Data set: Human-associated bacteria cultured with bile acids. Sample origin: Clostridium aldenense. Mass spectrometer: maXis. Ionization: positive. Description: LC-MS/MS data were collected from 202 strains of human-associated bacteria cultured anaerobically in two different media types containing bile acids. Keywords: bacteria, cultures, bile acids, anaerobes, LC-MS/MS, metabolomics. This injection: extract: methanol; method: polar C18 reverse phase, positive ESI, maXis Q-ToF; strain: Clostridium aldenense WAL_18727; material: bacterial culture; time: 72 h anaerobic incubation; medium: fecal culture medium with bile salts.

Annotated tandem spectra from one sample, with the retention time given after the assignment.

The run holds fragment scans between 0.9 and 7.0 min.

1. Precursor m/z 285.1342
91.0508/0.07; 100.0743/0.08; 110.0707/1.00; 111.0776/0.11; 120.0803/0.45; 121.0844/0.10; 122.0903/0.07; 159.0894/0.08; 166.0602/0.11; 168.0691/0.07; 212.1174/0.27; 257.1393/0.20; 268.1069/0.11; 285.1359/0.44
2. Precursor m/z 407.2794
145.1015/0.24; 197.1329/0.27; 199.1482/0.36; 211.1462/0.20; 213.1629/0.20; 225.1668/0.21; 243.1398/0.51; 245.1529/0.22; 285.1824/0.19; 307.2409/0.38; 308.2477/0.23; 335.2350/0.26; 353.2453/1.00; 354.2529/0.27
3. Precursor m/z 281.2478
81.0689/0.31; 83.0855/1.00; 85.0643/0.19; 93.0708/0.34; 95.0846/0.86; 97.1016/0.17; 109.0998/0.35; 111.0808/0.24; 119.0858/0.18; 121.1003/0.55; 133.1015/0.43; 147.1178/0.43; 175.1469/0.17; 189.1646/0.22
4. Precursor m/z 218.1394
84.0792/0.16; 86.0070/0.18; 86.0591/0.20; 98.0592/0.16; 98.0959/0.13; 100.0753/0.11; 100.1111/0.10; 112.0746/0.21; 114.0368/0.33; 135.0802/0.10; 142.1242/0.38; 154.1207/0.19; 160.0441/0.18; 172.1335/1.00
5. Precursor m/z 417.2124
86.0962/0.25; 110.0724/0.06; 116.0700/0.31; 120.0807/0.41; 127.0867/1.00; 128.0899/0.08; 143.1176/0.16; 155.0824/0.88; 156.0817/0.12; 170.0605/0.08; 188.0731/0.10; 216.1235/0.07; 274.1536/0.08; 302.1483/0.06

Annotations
1 (285.1342): Tentative composition C15H17N4O2+. Class: Carboxylic acids and derivatives. (p = 0.58). Observed at 1.9 min.
Annotated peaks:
91.0508: C2H7N2O2+ loss of C13H10N2
110.0707: C5H8N3+ loss of C10H9NO2
120.0803: C8H10N+ loss of C7H7N3O2
166.0602: C7H8N3O2+ loss of C8H9N
212.1174: C13H14N3+ loss of C2H3NO2
257.1393: C14H17N4O+ loss of CO
268.1069: C15H14N3O2+ loss of NH3
285.1359: C15H17N4O2+ precursor
Structure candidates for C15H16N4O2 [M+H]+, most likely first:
CYCLO(-HIS-PHE), O=C1NC(Cc2cnc[nH]2)C(=O)NC1Cc1ccccc1 39%
other 61%
2 (407.2794): Ion formula C24H39O5+; adduct and structure open. (p = 1.00). Observed at 4.5 min.
Annotated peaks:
145.1015: C11H13+
197.1329: C15H17+
199.1482: C15H19+
213.1629: C16H21+ loss of C8H18O5
245.1529: C16H21O2+ loss of C8H18O3
307.2409: C23H31+ loss of CH8O5
308.2477: C23H32+•
335.2350: C24H31O+ loss of H8O4
353.2453: C24H33O2+ loss of 3 H2O
354.2529: C24H34O2+•
Structure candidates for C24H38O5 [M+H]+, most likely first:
3-alpha-7-beta-12-keto, CC(CCC(=O)O)C1CCC2C3C(O)CC4CC(O)CCC4(C)C3CC(=O)C12C 26%
CC(CCC(=O)O)C1CCC2C3C(=CC(O)C12C)C1(C)CCC(O)CC1CC3O 5%
7-Ketodeoxycholic acid, CC(CCC(=O)O)C1CCC2C3C(=O)CC4CC(O)CCC4(C)C3CC(O)C12C 5%
other 64%
3 (281.2478): Ion formula C18H33O2+; adduct and structure open. (p = 1.00). Observed at 6.5 min.
Annotated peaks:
81.0689: C6H9+
83.0855: C6H11+ loss of C12H22O2
85.0643: C5H9O+ loss of C13H24O
95.0846: C7H11+ loss of C11H22O2
97.1016: C7H13+ loss of C11H20O2
111.0808: C7H11O+ loss of C11H22O
119.0858: C9H11+ loss of C9H22O2
121.1003: C9H13+ loss of C9H20O2
133.1015: C10H13+ loss of C8H20O2
4 (218.1394): Ion formula C10H20NO4+; adduct and structure open. Class: Carboxylic acids and derivatives. (p = 0.99). Observed at 1.0 min.
Annotated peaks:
86.0591: C4H8NO+ loss of C6H12O3
98.0592: C5H8NO+ loss of C5H12O3
98.0959: C6H12N+ loss of C4H8O4
100.0753: C5H10NO+ loss of C5H10O3
100.1111: C6H14N+ loss of C4H6O4
112.0746: C6H10NO+ loss of C4H10O3
135.0802: C9H11O+ loss of CH9NO3
172.1335: C9H18NO2+ loss of CH2O2
5 (417.2124): Ion C21H29N4O5+, likely [M+H]+ of C21H28N4O5; structure open. Class: Polypeptides. Observed at 2.5 min.
Annotated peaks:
86.0962: C5H12N+
116.0700: C5H10NO2+
120.0807: C8H10N+
127.0867: C6H11N2O+
143.1176: C7H15N2O+
155.0824: C7H11N2O2+
170.0605: C11H8NO+
216.1235: C10H18NO4+
274.1536: C15H20N3O2+ loss of C6H9NO3
302.1483: C16H20N3O3+ loss of C5H9NO2
Structure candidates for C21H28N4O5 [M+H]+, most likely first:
NCC(=O)N1CCCC1C(=O)NC(Cc1ccccc1)C(=O)N1CCCC1C(=O)O (in silico) 18%
other 82%
